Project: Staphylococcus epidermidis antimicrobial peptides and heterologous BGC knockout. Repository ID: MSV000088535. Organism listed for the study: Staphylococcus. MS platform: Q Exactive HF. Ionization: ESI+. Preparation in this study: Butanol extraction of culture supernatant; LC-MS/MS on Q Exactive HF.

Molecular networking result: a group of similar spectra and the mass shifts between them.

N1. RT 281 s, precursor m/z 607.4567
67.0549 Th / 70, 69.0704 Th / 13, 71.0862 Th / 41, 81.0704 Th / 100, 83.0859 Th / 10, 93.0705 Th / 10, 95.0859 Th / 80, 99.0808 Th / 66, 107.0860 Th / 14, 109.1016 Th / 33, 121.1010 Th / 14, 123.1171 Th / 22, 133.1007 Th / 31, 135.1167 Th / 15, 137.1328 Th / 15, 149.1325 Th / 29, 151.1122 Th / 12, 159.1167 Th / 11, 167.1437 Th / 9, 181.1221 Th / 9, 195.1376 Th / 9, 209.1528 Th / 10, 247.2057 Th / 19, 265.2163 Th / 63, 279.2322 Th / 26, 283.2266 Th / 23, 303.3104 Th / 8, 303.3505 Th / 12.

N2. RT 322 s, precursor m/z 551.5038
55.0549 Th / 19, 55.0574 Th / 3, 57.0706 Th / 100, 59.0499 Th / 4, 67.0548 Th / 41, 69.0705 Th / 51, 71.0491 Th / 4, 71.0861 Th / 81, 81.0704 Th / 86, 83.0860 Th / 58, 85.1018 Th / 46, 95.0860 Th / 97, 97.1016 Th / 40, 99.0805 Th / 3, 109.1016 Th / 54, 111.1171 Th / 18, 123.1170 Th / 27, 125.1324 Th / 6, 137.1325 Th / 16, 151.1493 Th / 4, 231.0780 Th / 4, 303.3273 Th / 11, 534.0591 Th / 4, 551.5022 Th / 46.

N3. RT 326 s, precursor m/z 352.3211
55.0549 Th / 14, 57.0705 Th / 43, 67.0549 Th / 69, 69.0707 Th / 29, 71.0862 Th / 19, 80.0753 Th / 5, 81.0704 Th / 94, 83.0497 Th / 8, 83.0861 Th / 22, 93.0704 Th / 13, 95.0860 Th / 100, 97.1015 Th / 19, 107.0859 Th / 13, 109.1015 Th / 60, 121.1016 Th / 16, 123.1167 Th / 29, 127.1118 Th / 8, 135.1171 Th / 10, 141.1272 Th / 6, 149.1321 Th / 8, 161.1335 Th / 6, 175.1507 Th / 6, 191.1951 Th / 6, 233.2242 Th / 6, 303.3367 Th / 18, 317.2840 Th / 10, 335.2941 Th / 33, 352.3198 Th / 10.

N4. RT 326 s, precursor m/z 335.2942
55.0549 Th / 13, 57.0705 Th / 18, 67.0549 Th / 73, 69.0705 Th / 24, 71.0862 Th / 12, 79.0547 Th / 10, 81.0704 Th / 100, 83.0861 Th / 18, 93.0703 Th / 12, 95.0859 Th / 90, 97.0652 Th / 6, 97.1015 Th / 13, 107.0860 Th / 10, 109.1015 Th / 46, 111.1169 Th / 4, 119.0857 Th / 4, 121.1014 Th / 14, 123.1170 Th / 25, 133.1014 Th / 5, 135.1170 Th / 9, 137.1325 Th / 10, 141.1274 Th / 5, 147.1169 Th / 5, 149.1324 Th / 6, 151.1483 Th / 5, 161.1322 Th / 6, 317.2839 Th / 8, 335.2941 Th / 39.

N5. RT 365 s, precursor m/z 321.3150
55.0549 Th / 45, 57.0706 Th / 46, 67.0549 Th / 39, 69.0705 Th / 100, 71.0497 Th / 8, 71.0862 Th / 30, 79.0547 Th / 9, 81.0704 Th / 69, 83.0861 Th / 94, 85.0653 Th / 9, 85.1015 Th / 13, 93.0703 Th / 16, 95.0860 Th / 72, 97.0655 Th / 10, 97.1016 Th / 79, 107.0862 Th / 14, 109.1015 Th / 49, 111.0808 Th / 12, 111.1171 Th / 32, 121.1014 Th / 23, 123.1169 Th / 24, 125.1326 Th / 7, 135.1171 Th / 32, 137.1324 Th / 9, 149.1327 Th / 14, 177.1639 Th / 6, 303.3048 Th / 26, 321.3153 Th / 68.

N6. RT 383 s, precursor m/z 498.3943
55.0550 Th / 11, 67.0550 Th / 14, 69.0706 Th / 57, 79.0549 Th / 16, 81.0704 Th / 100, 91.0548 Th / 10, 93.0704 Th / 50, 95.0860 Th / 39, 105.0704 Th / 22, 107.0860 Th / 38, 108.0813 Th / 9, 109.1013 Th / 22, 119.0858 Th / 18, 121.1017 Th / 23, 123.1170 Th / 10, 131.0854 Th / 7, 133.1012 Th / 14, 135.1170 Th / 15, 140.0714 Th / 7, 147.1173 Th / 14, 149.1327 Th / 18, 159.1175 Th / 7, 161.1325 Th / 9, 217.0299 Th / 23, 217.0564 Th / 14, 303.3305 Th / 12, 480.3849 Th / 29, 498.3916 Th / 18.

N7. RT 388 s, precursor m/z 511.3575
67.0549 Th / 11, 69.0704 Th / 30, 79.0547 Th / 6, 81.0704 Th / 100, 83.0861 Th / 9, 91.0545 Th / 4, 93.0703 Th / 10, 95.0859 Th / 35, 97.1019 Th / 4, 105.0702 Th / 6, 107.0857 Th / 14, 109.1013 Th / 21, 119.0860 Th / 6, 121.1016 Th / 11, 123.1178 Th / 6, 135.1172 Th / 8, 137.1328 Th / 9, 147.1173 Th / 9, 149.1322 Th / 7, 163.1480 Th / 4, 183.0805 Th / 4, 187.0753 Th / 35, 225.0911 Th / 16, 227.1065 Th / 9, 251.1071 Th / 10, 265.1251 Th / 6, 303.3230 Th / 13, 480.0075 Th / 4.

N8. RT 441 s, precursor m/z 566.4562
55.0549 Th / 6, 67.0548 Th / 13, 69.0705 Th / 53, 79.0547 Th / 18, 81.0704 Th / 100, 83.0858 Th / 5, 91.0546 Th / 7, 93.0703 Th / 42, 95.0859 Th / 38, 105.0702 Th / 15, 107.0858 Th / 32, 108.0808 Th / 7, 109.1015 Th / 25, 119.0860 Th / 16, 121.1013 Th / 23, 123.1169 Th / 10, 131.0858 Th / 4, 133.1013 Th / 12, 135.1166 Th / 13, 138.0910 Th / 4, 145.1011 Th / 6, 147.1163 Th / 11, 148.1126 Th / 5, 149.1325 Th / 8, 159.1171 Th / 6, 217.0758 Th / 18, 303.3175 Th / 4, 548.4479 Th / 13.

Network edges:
N3 = N4 +H3N (17.0269)
N4 = N5 +O -H2 (13.9792)
N8 = N4 +C15H21NO (231.1620)
N2 = N4 +C13H28O2 (216.2097)
N7 = N4 +C14H8 (176.0633)
N6 = N4 +C10H13NO (163.1001)
N1 = N4 +C14H24O5 (272.1625)

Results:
N3: Ion C22H42NO2+, likely [M+NH4]+ of C22H38O2; structure open. Class: Fatty Acyls.
N4: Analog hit: FA 18:2;O | [M+H-H2O]+ | delta +56.0626 | +C4H8. Ion formula C22H39O2+. Reads as C4H8 more (longer chain). Co-elutes with N3, which gives this ion as a fragment: possibly formed in the source.
N5: Composition C22H41O+; not identified further. Class: Fatty Acyls.
N8: Best ion formula, uncertain: C37H60NO3+.
N2: Composition C35H67O4+; not identified further. Class: Glycerolipids.
N7: Composition C36H47O2+; not identified further. Class: Prenol lipids.
N6: Composition C32H52NO3+; not identified further.
N1: Composition C36H63O7+; not identified further.
